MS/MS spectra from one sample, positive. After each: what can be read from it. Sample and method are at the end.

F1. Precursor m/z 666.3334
**++++ (>50%)** 155.070
**+++ (15-50%)** 649.306 [C30H49O15+], 217.107 [C10H17O5+], 173.081 [C8H13O4+], 650.310, 111.044 [C6H7O2+]
**++ (4-15%)** 156.074, 83.050 [C5H7O+], 605.281 [C28H45O14+], 389.181 [C18H29O9+]
**+ (<4%)** 433.207, 218.110, 127.076, 199.096
Best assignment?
C30H52NO15+; most likely C30H48O15 as [M+NH4]+. No structure assigned. Likely class: Carboxylic acids and derivatives. RT = 321 s.
Structure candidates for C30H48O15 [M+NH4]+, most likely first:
- O=C1CCCCC(=O)OCCOCCOC(=O)CCCCC(=O)OCCOCCOC(=O)CCCCC(=O)OCCOCCO1 (in silico) (0.21)
- none of these (0.79)

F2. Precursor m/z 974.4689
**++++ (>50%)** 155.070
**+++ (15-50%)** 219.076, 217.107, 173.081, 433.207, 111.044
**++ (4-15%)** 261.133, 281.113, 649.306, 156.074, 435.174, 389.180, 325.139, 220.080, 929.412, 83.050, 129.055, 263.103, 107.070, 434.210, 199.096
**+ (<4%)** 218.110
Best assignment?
Unassigned. RT = 322 s

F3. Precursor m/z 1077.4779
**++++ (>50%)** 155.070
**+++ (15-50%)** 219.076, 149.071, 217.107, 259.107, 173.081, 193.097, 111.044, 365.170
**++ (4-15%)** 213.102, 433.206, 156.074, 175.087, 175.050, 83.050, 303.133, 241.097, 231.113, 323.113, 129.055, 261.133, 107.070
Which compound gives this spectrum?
Unknown. RT = 323 s

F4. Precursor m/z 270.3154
**++++ (>50%)** 270.315 [C18H40N+ (precursor)]
**+++ (15-50%)** 186.222 [C12H28N+]
**+ (<4%)** 187.225, 102.128 [C6H16N+], 85.102 [C6H13+], 158.190 [C10H24N+]
Annotation?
Composition C18H40N+; not identified further. Likely class: Organonitrogen compounds. RT = 325 s

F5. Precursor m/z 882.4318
**++++ (>50%)** 155.070
**+++ (15-50%)** 173.081 [C8H13O4+], 217.107 [C10H17O5+], 111.044 [C6H7O2+]
**++ (4-15%)** 865.405 [C40H65O20+], 156.074, 866.409 [C39H64NO20+], 83.050 [C5H7O+], 433.207, 127.075 [C7H11O2+]
**+ (<4%)** 389.180
What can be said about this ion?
C40H68NO20+; most likely C40H64O20 as [M+NH4]+. No structure assigned. RT = 327 s

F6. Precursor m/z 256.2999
**++++ (>50%)** 256.300 [C17H38N+ (precursor)]
**++ (4-15%)** 144.175 [C9H22N+]
**+ (<4%)** 145.178, 186.222 [C12H28N+]
Best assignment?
Composition C17H38N+; not identified further. Likely class: Organonitrogen compounds. RT = 330 s

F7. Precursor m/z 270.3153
**++++ (>50%)** 270.315 [C18H40N+ (precursor)]
**++ (4-15%)** 186.222 [C12H28N+]
**+ (<4%)** 187.225, 102.128 [C6H16N+], 85.102 [C6H13+], 158.190 [C10H24N+]
Identity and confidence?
Composition C18H40N+; not identified further. Likely class: Organonitrogen compounds. RT = 330 s

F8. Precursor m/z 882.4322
**++++ (>50%)** 155.070
**+++ (15-50%)** 217.107 [C10H17O5+], 173.081 [C8H13O4+], 111.044 [C6H7O2+]
**++ (4-15%)** 865.405 [C40H65O20+], 156.074, 83.050 [C5H7O+], 866.409 [C39H64NO20+], 433.206, 389.180
**+ (<4%)** 127.076
What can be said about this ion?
C40H68NO20+; most likely C40H64O20 as [M+NH4]+. No structure assigned. RT = 332 s

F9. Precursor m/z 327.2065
**++++ (>50%)** 123.081 [C8H11O+]
**+++ (15-50%)** 149.071 [C8H9N2O+], 271.144 [C16H19N2O2+]
**++ (4-15%)** 124.084, 272.147
**+ (<4%)** 150.075
Which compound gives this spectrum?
C20H27N2O2+; most likely C20H26N2O2 as [M+H]+. No structure assigned. Likely class: Benzene and substituted derivatives. RT = 333 s

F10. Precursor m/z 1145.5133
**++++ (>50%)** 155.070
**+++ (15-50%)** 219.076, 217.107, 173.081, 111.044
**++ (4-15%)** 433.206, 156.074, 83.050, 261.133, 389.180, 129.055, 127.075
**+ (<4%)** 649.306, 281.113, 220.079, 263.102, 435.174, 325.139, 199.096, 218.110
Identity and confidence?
No annotation. RT = 337 s

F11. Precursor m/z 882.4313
**++++ (>50%)** 155.070
**+++ (15-50%)** 217.107 [C10H17O5+], 173.081 [C8H13O4+]
**++ (4-15%)** 111.044 [C6H7O2+], 865.406 [C40H65O20+], 156.074, 866.409 [C39H64NO20+], 433.207, 389.180, 83.050 [C5H7O+]
**+ (<4%)** 127.075, 129.055, 199.097, 821.380
What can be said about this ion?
C40H68NO20+; most likely C40H64O20 as [M+NH4]+. No structure assigned. RT = 337 s

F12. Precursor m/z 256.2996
**++++ (>50%)** 256.300 [C17H38N+ (precursor)]
**++ (4-15%)** 144.175 [C9H22N+]
**+ (<4%)** 145.178, 186.222 [C12H28N+]
Best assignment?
Composition C17H38N+; not identified further. Likely class: Organonitrogen compounds. RT = 338 s

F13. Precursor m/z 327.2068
**++++ (>50%)** 123.081 [C8H11O+]
**+++ (15-50%)** 149.071 [C8H9N2O+], 271.144 [C16H19N2O2+]
**++ (4-15%)** 124.084, 272.147
**+ (<4%)** 150.075
What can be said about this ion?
C20H27N2O2+; most likely C20H26N2O2 as [M+H]+. No structure assigned. Likely class: Benzene and substituted derivatives. RT = 338 s

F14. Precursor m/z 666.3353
**++++ (>50%)** 155.070
**+++ (15-50%)** 649.306 [C30H49O15+], 217.107 [C10H17O5+], 173.081 [C8H13O4+]
**++ (4-15%)** 111.044 [C6H7O2+], 650.309, 156.074, 83.050 [C5H7O+], 605.280 [C28H45O14+], 129.055 [C6H9O3+]
**+ (<4%)** 389.180, 127.075, 433.207, 218.110
Identity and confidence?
C30H52NO15+; most likely C30H48O15 as [M+NH4]+. No structure assigned. Likely class: Carboxylic acids and derivatives. RT = 339 s.
Structure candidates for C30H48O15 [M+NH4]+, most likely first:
- O=C1CCCCC(=O)OCCOCCOC(=O)CCCCC(=O)OCCOCCOC(=O)CCCCC(=O)OCCOCCO1 (in silico) (0.21)
- none of these (0.79)

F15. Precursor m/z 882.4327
**++++ (>50%)** 155.070
**+++ (15-50%)** 217.107 [C10H17O5+], 173.081 [C8H13O4+], 865.406 [C40H65O20+], 111.044 [C6H7O2+]
**++ (4-15%)** 866.409 [C39H64NO20+], 156.074, 433.207, 83.050 [C5H7O+], 389.180
**+ (<4%)** 127.075, 129.055
What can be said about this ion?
C40H68NO20+; most likely C40H64O20 as [M+NH4]+. No structure assigned. RT = 343 s

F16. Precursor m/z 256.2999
**++++ (>50%)** 256.300 [C17H38N+ (precursor)]
**++ (4-15%)** 144.175 [C9H22N+]
**+ (<4%)** 145.178, 186.222 [C12H28N+]
Identity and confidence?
Composition C17H38N+; not identified further. Likely class: Organonitrogen compounds. RT = 343 s

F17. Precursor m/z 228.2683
**++++ (>50%)** 228.268 [C15H34N+ (precursor)]
**+++ (15-50%)** 116.144 [C7H18N+]
**+ (<4%)** 117.147, 95.087, 83.086 [C6H11+], 109.103, 81.071, 85.102
Identity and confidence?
Composition C15H34N+; not identified further. Likely class: Organonitrogen compounds. RT = 344 s

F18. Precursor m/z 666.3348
**++++ (>50%)** 155.070
**+++ (15-50%)** 217.107 [C10H17O5+], 649.306 [C30H49O15+], 173.081 [C8H13O4+], 111.044 [C6H7O2+]
**++ (4-15%)** 650.310, 156.074, 83.050 [C5H7O+], 129.055 [C6H9O3+]
**+ (<4%)** 218.110, 605.280, 389.180, 127.075, 199.096, 433.207
Identity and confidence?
C30H52NO15+; most likely C30H48O15 as [M+NH4]+. No structure assigned. Likely class: Carboxylic acids and derivatives. RT = 345 s.
Structure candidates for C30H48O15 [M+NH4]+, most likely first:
- O=C1CCCCC(=O)OCCOCCOC(=O)CCCCC(=O)OCCOCCOC(=O)CCCCC(=O)OCCOCCO1 (in silico) (0.21)
- none of these (0.79)

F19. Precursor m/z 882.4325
**++++ (>50%)** 155.070
**+++ (15-50%)** 217.107 [C10H17O5+], 173.081 [C8H13O4+]
**++ (4-15%)** 111.044 [C6H7O2+], 865.405 [C40H65O20+], 156.074, 866.408 [C39H64NO20+], 433.207, 83.050 [C5H7O+], 389.180
**+ (<4%)** 129.055, 127.075, 199.096
Identity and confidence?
C40H68NO20+; most likely C40H64O20 as [M+NH4]+. No structure assigned. RT = 349 s

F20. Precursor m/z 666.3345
**++++ (>50%)** 155.070
**+++ (15-50%)** 649.306 [C30H49O15+], 217.107 [C10H17O5+], 173.081 [C8H13O4+], 111.044 [C6H7O2+]
**++ (4-15%)** 650.310, 103.076 [C5H11O2+], 156.074, 83.050 [C5H7O+], 129.055 [C6H9O3+], 605.280 [C28H45O14+], 433.206 [C20H33O10+], 127.075 [C7H11O2+]
**+ (<4%)** 389.181, 218.110, 89.060, 199.096
What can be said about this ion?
C30H52NO15+; most likely C30H48O15 as [M+NH4]+. No structure assigned. Likely class: Carboxylic acids and derivatives. RT = 350 s.
Structure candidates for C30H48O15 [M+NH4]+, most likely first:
- O=C1CCCCC(=O)OCCOCCOC(=O)CCCCC(=O)OCCOCCOC(=O)CCCCC(=O)OCCOCCO1 (in silico) (0.21)
- none of these (0.79)

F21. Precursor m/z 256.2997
**++++ (>50%)** 256.300 [C17H38N+ (precursor)]
**++ (4-15%)** 144.175 [C9H22N+]
**+ (<4%)** 145.178, 186.222 [C12H28N+]
Which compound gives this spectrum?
Composition C17H38N+; not identified further. Likely class: Organonitrogen compounds. RT = 351 s

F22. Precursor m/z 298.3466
**++++ (>50%)** 298.347 [C20H44N+ (precursor)]
**+++ (15-50%)** 186.222 [C12H28N+]
**++ (4-15%)** 187.225
**+ (<4%)** 102.128 [C6H16N+]
Best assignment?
Composition C20H44N+; not identified further. Likely class: Organonitrogen compounds. RT = 355 s

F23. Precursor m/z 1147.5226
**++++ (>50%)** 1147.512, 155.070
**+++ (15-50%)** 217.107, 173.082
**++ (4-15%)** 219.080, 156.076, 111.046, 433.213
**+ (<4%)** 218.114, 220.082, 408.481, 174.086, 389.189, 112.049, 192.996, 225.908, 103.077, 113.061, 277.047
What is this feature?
No annotation. RT = 355 s

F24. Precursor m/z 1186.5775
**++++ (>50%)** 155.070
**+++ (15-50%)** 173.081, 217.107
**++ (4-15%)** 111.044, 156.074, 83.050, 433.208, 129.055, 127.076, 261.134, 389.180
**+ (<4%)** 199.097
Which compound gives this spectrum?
Unknown. RT = 355 s

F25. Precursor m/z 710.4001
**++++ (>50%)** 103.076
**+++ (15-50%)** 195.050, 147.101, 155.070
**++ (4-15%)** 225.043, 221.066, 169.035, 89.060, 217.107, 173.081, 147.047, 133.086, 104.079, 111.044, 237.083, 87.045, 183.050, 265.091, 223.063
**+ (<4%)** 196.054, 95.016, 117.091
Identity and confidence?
No annotation. RT = 357 s

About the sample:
Sample origin: Homo sapiens
Mass spectrometer: Q Exactive
Preparation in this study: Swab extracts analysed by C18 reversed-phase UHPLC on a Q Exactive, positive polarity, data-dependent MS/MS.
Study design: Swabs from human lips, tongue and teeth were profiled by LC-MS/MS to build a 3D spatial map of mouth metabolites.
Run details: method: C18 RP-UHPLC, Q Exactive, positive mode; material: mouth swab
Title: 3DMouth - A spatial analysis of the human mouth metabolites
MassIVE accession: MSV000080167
